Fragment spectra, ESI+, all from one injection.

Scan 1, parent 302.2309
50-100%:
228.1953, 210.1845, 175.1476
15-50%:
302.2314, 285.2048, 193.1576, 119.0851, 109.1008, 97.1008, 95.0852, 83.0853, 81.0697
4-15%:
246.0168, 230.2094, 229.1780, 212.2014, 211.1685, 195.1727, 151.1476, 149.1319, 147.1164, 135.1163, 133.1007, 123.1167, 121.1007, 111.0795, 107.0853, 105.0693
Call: Composition C16H32NO4+; not identified further. Retention 443 s.
Peak assignments: 81.0697: C6H9+; 83.0853: C6H11+; 95.0852: C7H11+; 97.1008: C7H13+; 105.0693: C8H9+ (C8H23NO4 lost); 107.0853: C8H11+ (C8H21NO4 lost); 109.1008: C8H13+ (C8H19NO4 lost); 111.0795: C7H11O+ (C9H21NO3 lost); 119.0851: C9H11+ (C7H21NO4 lost); 121.1007: C9H13+ (C7H19NO4 lost); 123.1167: C9H15+ (C7H17NO4 lost); 133.1007: C10H13+ (C6H19NO4 lost); 135.1163: C10H15+ (C6H17NO4 lost); 147.1164: C11H15+ (C5H17NO4 lost); 149.1319: C11H17+ (C5H15NO4 lost); 151.1476: C11H19+ (C5H13NO4 lost); 175.1476: C13H19+ (C3H13NO4 lost); 193.1576: C13H21O+ (C3H11NO3 lost); 195.1727: C13H23O+ (C3H9NO3 lost); 210.1845: C13H24NO+ (C3H8O3 lost); 211.1685: C13H23O2+ (C3H9NO2 lost); 228.1953: C13H26NO2+ (C3H6O2 lost); 229.1780: C13H25O3+ (C3H7NO lost); 285.2048: C16H29O4+ (NH3 lost); 302.2314: C16H32NO4+ (precursor)

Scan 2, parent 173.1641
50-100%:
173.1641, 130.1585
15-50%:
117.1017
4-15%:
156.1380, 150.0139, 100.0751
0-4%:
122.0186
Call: Ion C9H21N2O+, likely [M+H]+ of C9H20N2O; structure open. Likely class: Organic carbonic acids and derivatives. Retention 429 s.
Possible structures for C9H20N2O [M+H]+ (probability): 1,1-dibutylurea, CCCCN(CCCC)C(N)=O, p=0.46; something else, p=0.54
Peak assignments: 100.0751: C5H10NO+ (C4H11N lost); 117.1017: C5H13N2O+ (C4H8 lost); 130.1585: C8H20N+ (HNCO lost); 156.1380: C9H18NO+ (NH3 lost); 173.1641: C9H21N2O+ (precursor)

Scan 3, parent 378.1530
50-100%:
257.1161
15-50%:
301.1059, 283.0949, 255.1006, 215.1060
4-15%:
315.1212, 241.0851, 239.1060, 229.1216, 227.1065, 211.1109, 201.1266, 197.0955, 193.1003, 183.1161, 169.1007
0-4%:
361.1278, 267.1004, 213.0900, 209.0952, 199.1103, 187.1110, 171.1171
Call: Ion C19H24NO7+, likely [M+NH4]+ of C19H20O7; structure open. Retention 409 s.
Possible structures (probability): CCc1c(C)cc2c(c1O)C(=O)C1=C(C2=O)C(C)(C)OC1(O)C(=O)OC as [M+NH4]+, p=0.38; CCOC(=O)CC1CC(C(C)=O)(C(=O)O)C(c2ccc(C)cc2)C1[N+](=O)[O-] as [M+H]+, p=0.06; CCOC(=O)CC1CC(C(C)=O)(C(=O)O)C(c2cccc(C)c2)C1[N+](=O)[O-] as [M+H]+, p=0.04; something else, p=0.52
Peak assignments: 169.1007: C13H13+; 183.1161: C14H15+ (C5H9NO7 lost); 193.1003: C15H13+ (C4H11NO7 lost); 197.0955: C14H13O+ (C5H11NO6 lost); 201.1266: C14H17O+ (C5H7NO6 lost); 211.1109: C15H15O+ (C4H9NO6 lost); 215.1060: C14H15O2+ (C5H9NO5 lost); 227.1065: C15H15O2+ (C4H9NO5 lost); 229.1216: C15H17O2+ (C4H7NO5 lost); 239.1060: C16H15O2+ (C3H9NO5 lost); 241.0851: C15H13O3+ (C4H11NO4 lost); 255.1006: C16H15O3+ (C3H9NO4 lost); 257.1161: C16H17O3+ (C3H7NO4 lost); 283.0949: C17H15O4+ (C2H9NO3 lost); 301.1059: C17H17O5+ (C2H7NO2 lost); 315.1212: C18H19O5+ (CH5NO2 lost)

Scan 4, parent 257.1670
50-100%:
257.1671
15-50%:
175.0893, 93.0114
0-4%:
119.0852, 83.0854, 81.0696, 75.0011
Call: Ion C13H25N2OS+, likely [M+H]+ of C13H24N2OS; structure open. Retention 416 s.
Peak assignments: 83.0854: C6H11+ (C7H14N2OS lost); 175.0893: C7H15N2OS+ (C6H10 lost); 257.1671: C13H25N2OS+ (precursor)

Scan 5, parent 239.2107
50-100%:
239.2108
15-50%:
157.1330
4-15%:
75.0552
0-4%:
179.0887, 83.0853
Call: Ion C14H27N2O+, likely [M+H]+ of C14H26N2O; structure open. Retention 414 s.
Peak assignments: 75.0552: C2H7N2O+ (C12H20 lost); 83.0853: C6H11+ (C8H16N2O lost); 157.1330: C8H17N2O+ (C6H10 lost); 239.2108: C14H27N2O+ (precursor)

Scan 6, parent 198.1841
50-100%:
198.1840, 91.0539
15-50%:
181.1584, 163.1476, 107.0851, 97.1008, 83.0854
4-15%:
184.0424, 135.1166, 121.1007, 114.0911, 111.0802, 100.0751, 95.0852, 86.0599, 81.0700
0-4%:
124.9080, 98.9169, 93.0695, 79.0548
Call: Composition C12H24NO+; not identified further. Likely class: Fatty Acyls. Retention 441 s.
Peak assignments: 81.0700: C6H9+ (C6H15NO lost); 83.0854: C6H11+ (C6H13NO lost); 86.0599: C4H8NO+ (C8H16 lost); 91.0539: C7H7+ (C5H17NO lost); 95.0852: C7H11+ (C5H13NO lost); 97.1008: C7H13+ (C5H11NO lost); 100.0751: C5H10NO+ (C7H14 lost); 107.0851: C8H11+ (C4H13NO lost); 111.0802: C7H11O+ (C5H13N lost); 114.0911: C6H12NO+ (C6H12 lost); 121.1007: C9H13+ (C3H11NO lost); 135.1166: C10H15+ (C2H9NO lost); 163.1476: C12H19+ (H2O + NH3 lost); 181.1584: C12H21O+ (NH3 lost); 198.1840: C12H24NO+ (precursor)

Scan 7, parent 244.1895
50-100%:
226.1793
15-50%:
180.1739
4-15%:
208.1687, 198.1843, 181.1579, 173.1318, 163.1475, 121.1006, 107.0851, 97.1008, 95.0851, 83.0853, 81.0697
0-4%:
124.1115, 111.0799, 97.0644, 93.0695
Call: Ion C13H26NO3+, likely [M+H]+ of C13H25NO3; structure open. Likely class: Fatty Acyls. Retention 441 s.
Possible structures for C13H25NO3 [M+H]+ (probability): 13-amino-13-oxotridecanoic acid, NC(=O)CCCCCCCCCCCC(=O)O (in silico), p=0.21; something else, p=0.79
Peak assignments: 81.0697: C6H9+ (C7H17NO3 lost); 83.0853: C6H11+ (C7H15NO3 lost); 95.0851: C7H11+ (C6H15NO3 lost); 97.1008: C7H13+ (C6H13NO3 lost); 107.0851: C8H11+ (C5H15NO3 lost); 121.1006: C9H13+ (C4H13NO3 lost); 163.1475: C12H19+ (CH7NO3 lost); 173.1318: C13H17+ (H9NO3 lost); 180.1739: C12H22N+ (CH2O2 + H2O lost); 181.1579: C12H21O+ (CH5NO2 lost); 198.1843: C12H24NO+ (CH2O2 lost); 208.1687: C13H22NO+ (2 H2O lost); 226.1793: C13H24NO2+ (H2O lost)

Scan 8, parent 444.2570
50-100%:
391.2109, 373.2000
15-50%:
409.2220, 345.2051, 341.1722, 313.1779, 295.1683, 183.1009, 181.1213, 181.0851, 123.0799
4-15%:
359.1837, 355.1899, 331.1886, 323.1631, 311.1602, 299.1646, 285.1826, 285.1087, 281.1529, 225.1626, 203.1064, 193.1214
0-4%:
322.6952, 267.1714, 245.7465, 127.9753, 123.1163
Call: Ion C22H38NO8+, likely [M+NH4]+ of C22H34O8; structure open. Likely class: Prenol lipids. Retention 424 s.
Peak assignments: 123.0799: C8H11O+; 181.0851: C10H13O3+; 181.1213: C11H17O2+; 183.1009: C10H15O3+; 193.1214: C12H17O2+; 203.1064: C13H15O2+; 225.1626: C17H21+; 281.1529: C19H21O2+ (C3H17NO6 lost); 295.1683: C20H23O2+ (C2H15NO6 lost); 313.1779: C20H25O3+ (C2H13NO5 lost); 331.1886: C20H27O4+ (C2H11NO4 lost); 345.2051: C21H29O4+ (CH9NO4 lost); 355.1899: C22H27O4+ (H11NO4 lost); 359.1837: C21H27O5+ (CH11NO3 lost); 373.2000: C22H29O5+ (H9NO3 lost); 391.2109: C22H31O6+ (2 H2O + NH3 lost)

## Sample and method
Source given for the study: environmental samples
Instrument: Q Exactive
Sample: method: C18 reverse phase, positive mode, Q Exactive; extract: solid phase extraction (PPL), methanol; material: soil dissolved organic matter; setting: Amazon rain-forest soil
Title: Soil DOM
Tags: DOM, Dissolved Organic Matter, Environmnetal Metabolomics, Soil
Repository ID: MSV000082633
